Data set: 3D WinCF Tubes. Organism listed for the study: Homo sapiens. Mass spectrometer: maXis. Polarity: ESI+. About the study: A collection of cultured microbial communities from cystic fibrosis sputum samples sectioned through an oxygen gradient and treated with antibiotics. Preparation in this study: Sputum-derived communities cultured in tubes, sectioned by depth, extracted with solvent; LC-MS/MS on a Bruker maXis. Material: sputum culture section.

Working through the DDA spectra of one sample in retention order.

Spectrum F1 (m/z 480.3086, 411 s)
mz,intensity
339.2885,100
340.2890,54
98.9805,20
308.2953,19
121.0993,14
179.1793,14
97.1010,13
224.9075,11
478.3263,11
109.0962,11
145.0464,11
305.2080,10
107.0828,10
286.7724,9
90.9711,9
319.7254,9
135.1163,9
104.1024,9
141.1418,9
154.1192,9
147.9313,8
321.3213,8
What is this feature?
Composition C23H47NO7P+; not identified further. Class: Glycerophospholipids.
Fragment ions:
339.2885 C21H39O3+
308.2953 C20H38NO+
179.1793 C13H23+
135.1163 C10H15+
97.1010 C7H13+

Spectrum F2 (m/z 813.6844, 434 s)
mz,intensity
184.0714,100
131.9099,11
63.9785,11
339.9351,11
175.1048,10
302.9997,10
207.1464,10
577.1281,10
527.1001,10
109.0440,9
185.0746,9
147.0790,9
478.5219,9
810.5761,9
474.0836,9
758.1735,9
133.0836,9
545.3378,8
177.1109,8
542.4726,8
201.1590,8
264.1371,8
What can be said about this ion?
Level 3: SM 42:2;O2 | C47H93N2O6P | [M+H]+.
Fragment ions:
201.1590 C10H21N2O2+
184.0714 C5H15NO4P+
147.0790 C10H11O+

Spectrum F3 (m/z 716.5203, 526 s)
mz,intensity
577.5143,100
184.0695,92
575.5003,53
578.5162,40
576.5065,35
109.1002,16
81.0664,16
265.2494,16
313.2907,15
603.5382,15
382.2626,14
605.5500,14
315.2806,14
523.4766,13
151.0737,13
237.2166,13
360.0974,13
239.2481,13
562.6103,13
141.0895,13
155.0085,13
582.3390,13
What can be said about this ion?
Composition C39H75NO8P+; not identified further. Class: Glycerophospholipids.
Fragment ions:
577.5143 C37H69O4+
576.5065 C33H71NO4P+
575.5003 C37H67O4+
313.2907 C23H37+
265.2494 C18H33O+
155.0085 C3H8O5P+
151.0737 C9H11O2+
141.0895 C8H13O2+
109.1002 C8H13+

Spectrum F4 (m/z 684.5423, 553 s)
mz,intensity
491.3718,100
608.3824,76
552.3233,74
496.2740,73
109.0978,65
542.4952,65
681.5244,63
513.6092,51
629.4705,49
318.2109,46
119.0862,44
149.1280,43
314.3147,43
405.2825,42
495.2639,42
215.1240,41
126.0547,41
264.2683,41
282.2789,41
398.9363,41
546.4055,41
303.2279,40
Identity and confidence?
HexCer 18:1;O2/15:1, C39H73NO8, [M+H]+; hexosylceramide by its class-specific fragments.
Fragment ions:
542.4952 C36H64NO2+
405.2825 C21H41O7+
282.2789 C18H36NO+
264.2683 C18H34N+
126.0547 C6H8NO2+
119.0862 C9H11+

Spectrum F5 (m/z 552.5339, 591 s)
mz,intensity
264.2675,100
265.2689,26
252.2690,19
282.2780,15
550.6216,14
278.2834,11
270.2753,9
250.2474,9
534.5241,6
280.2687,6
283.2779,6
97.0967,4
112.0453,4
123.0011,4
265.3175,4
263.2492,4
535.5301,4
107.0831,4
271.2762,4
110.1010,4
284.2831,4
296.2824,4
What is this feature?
Fragments are those of a ceramide. Mass fits Cer 18:1;O2/17:0, C35H69NO3, as [M+H]+.
Fragment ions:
534.5241 C35H68NO2+
282.2780 C18H36NO+
278.2834 C19H36N+
264.2675 C18H34N+
252.2690 C17H34N+

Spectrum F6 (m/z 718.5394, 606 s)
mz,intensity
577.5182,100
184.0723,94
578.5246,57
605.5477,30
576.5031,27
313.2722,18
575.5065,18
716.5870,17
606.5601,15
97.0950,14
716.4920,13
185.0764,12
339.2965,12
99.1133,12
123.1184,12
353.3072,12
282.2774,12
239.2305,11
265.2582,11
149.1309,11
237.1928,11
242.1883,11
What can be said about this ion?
Composition C39H77NO8P+; not identified further. Class: Glycerophospholipids.
Fragment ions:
578.5246 C33H73NO4P+
577.5182 C37H69O4+
575.5065 C37H67O4+
313.2722 C19H37O3+
282.2774 C18H36NO+
242.1883 C17H24N+
184.0723 C5H15NO4P+
149.1309 C11H17+

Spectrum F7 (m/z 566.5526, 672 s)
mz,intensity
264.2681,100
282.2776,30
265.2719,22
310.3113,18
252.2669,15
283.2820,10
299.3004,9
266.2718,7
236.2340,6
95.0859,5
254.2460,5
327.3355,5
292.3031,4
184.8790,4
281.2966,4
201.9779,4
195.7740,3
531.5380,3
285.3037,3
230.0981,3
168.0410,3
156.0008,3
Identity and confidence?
Lipid: Cer 18:1;O2/18:0 (C36H71NO3, [M+H]+). Double-bond positions are not determined.
Fragment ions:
310.3113 C20H40NO+
282.2776 C18H36NO+
264.2681 C18H34N+
254.2460 C16H32NO+
252.2669 C17H34N+
95.0859 C7H11+

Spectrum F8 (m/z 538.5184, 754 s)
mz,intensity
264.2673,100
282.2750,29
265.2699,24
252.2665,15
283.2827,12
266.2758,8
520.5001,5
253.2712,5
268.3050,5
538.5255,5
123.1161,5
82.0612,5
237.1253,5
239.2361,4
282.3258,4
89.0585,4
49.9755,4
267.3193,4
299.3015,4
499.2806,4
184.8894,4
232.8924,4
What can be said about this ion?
[M+H]+ of Cer 18:1;O2/16:0, C34H67NO3 (rule-based lipid annotation).
Fragment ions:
264.2673 C18H34N+
252.2665 C17H34N+
239.2361 C16H31O+
123.1161 C9H15+

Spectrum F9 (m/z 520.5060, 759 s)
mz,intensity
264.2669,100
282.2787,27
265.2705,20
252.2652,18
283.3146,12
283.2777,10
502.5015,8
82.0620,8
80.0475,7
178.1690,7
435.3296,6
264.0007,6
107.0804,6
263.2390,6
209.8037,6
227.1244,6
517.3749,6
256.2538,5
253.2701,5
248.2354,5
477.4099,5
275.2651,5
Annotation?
[M+H-H2O]+ of Cer 18:1;O2/16:0, C34H67NO3 (rule-based lipid annotation). Double-bond positions are not determined.
Fragment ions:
282.2787 C18H36NO+
264.2669 C18H34N+
248.2354 C17H30N+
